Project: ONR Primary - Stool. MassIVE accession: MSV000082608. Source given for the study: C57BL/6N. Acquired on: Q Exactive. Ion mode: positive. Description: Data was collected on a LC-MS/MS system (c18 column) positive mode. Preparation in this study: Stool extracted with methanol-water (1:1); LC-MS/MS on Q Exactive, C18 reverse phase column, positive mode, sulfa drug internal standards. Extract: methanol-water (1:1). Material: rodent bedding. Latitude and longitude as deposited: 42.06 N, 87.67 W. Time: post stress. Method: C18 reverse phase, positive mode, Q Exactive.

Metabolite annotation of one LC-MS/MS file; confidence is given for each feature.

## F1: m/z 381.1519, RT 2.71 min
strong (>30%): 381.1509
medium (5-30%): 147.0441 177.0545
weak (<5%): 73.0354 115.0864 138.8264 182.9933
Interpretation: Not annotated.

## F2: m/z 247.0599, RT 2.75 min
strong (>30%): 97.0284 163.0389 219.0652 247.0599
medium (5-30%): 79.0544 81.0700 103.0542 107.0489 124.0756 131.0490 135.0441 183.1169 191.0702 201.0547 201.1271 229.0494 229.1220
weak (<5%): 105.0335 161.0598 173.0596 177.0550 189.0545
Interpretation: The ion is C13H11O5+.

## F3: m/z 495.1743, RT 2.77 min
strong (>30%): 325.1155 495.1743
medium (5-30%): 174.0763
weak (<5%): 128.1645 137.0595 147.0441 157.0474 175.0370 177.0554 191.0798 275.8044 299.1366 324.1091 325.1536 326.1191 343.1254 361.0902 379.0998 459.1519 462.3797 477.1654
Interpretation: Not annotated.

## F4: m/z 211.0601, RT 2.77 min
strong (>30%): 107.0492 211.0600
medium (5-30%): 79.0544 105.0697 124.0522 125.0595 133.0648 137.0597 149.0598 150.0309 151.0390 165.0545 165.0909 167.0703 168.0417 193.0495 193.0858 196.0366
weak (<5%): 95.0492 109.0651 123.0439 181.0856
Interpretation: The ion is C10H11O5+.

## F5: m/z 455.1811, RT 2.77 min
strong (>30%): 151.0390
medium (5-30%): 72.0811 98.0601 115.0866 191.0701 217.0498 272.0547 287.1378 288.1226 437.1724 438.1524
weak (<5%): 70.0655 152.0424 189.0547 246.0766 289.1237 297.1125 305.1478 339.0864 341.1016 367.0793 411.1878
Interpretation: The ion is C24H27N2O7+.

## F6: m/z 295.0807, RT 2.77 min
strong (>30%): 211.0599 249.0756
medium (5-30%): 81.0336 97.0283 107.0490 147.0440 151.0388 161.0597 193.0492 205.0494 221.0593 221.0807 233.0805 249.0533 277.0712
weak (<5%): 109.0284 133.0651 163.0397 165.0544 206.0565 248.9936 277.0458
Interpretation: The ion is C14H15O7+.

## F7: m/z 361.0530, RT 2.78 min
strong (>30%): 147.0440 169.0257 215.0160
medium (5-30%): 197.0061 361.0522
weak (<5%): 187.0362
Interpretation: C15H14NaO9+; most likely C15H14O9 as [M+Na]+. No structure assigned.
Candidates for C15H14O9 [M+Na]+, with the chance of each: 2-O-acetyl-trans-coutaric acid, CC(=O)OC(C(=O)O)C(OC(=O)C=Cc1ccc(O)cc1)C(=O)O, p=0.10; O=C(O)CC(C(=O)O)C(OC(=O)C=Cc1ccc(O)cc1)C(=O)O, p=0.07; O=C(O)CC(CC(=O)O)(OC(=O)C=Cc1ccc(O)cc1)C(=O)O (in silico), p=0.04; other, p=0.79

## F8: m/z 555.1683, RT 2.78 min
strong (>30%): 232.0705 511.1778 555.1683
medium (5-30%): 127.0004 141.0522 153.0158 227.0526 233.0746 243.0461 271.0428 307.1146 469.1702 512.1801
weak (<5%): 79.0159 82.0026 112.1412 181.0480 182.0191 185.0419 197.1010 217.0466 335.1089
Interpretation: C23H32NaO14+; most likely C23H32O14 as [M+Na]+. No structure assigned.
Candidates for C23H32O14 [M+Na]+, with the chance of each: COc1cc(C=CCO)cc(OC)c1OC(CO)COC1OC(COC(=O)CC(=O)O)C(O)C(O)C1O (in silico), p=0.19; other, p=0.81

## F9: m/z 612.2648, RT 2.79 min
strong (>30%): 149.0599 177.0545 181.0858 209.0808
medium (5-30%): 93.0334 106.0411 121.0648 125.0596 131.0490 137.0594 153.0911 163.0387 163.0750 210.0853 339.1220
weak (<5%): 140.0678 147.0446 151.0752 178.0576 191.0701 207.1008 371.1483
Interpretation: C29H42NO13+; most likely C29H38O13 as [M+NH4]+. No structure assigned.

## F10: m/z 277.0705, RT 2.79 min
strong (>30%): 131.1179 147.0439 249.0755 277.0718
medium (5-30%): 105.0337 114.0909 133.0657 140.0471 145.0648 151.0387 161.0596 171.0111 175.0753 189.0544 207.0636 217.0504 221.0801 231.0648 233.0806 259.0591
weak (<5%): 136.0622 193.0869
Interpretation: The ion is C14H13O6+.

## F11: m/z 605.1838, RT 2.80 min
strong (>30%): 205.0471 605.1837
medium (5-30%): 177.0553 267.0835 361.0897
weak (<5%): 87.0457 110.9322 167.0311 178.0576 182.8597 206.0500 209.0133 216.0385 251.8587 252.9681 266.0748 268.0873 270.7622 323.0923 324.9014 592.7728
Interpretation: C27H34NaO14+; most likely C27H34O14 as [M+Na]+. No structure assigned.

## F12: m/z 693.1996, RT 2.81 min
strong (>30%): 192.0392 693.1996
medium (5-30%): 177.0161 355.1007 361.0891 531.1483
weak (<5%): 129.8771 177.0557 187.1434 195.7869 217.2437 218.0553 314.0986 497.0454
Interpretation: C30H38NaO17+; most likely C30H38O17 as [M+Na]+. No structure assigned. Class: Organooxygen compounds.
Candidates for C30H38O17 [M+Na]+, with the chance of each: COc1cc(C=CC(=O)OCC2OC(Oc3cc(OC)c(OC4OC(CO)C(O)C(O)C4O)c(OC)c3)C(O)C(O)C2O)ccc1O (in silico), p=0.13; other, p=0.87

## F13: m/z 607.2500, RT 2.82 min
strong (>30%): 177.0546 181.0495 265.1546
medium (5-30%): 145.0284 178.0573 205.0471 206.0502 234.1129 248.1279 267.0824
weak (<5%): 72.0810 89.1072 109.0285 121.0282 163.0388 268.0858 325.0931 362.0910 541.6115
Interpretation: The ion is C29H39N2O12+.

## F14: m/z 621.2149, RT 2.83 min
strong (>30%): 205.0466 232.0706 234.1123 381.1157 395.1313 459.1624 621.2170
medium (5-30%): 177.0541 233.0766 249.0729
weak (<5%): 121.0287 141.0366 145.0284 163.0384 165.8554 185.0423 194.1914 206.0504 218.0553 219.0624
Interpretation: C28H38NaO14+; most likely C28H38O14 as [M+Na]+. No structure assigned.
Candidates for C28H38O14 [M+Na]+, with the chance of each: COc1cc(C=CCO)cc(OC)c1OC(CO)C(O)c1cc(OC)c(OC2OC(CO)C(O)C(O)C2O)c(OC)c1, p=0.44; COc1cc(C(O)C(COC2OC(CO)C(O)C(O)C2O)Oc2c(OC)cc(CC=CO)cc2OC)cc(OC)c1O, p=0.04; COc1cc(OC(CO)C(O)c2cc(OC)c(OC3OC(CO)C(O)C(O)C3O)c(OC)c2)c(OC)cc1C=CCO, p=0.04; other, p=0.48

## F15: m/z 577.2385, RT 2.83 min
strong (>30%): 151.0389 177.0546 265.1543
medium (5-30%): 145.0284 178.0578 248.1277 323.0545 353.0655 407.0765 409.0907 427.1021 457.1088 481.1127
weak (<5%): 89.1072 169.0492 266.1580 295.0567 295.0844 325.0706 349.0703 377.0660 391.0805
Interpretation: C28H37N2O11+; most likely C28H36N2O11 as [M+H]+. No structure assigned.

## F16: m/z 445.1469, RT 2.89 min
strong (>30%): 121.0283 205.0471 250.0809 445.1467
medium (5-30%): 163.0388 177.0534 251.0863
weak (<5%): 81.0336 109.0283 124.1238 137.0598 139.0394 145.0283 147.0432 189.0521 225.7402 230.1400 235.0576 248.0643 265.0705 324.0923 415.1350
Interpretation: C21H26NaO9+; most likely C21H26O9 as [M+Na]+. No structure assigned.

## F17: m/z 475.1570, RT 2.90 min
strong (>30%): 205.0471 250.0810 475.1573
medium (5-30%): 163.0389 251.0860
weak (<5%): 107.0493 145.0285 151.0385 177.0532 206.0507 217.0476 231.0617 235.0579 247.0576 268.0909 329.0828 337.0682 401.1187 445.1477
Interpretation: C22H28NaO10+; most likely C22H28O10 as [M+Na]+. No structure assigned.

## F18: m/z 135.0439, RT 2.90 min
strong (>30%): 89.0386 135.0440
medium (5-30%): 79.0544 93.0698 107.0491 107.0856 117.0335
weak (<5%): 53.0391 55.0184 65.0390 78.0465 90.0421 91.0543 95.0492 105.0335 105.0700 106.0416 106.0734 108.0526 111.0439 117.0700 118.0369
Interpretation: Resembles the [M+H-H2O]+ spectrum of Tropic acid (O=C(O)C(CO)c1ccccc1, m/z 149.0597); the precursor differs by -CH2. Ion formula C8H7O2+. The formula is firmer than the structure.

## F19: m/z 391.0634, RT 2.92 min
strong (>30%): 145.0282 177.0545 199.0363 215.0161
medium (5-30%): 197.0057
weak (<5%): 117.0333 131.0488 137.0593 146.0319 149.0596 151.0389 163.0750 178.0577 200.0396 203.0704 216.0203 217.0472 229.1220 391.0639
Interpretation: C16H16NaO10+; most likely C16H16O10 as [M+Na]+. No structure assigned.
Candidates for C16H16O10 [M+Na]+, with the chance of each: COc1cc(C=CC(=O)OC(=O)CC(O)(CC(=O)O)C(=O)O)ccc1O, p=0.21; COc1cc(C=CC(=O)OC(C(=O)O)C(CC(=O)O)C(=O)O)ccc1O (in silico), p=0.09; other, p=0.70

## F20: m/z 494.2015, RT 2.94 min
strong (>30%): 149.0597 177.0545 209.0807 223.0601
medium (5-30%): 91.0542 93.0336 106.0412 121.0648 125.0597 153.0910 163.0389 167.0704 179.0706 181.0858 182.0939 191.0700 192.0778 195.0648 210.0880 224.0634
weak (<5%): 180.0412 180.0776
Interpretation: C24H32NO10+; most likely C24H28O10 as [M+NH4]+. No structure assigned.
Candidates for C24H28O10 [M+NH4]+, with the chance of each: COc1cc(C(=O)C(COC(C)=O)Oc2c(OC)cc(C)cc2OC)cc(OC)c1OC(C)=O, p=0.08; COc1cc(C(OC(C)=O)C(C)Oc2c(OC)cc(C=CC(=O)O)cc2OC)cc(OC)c1O (in silico), p=0.04; other, p=0.88
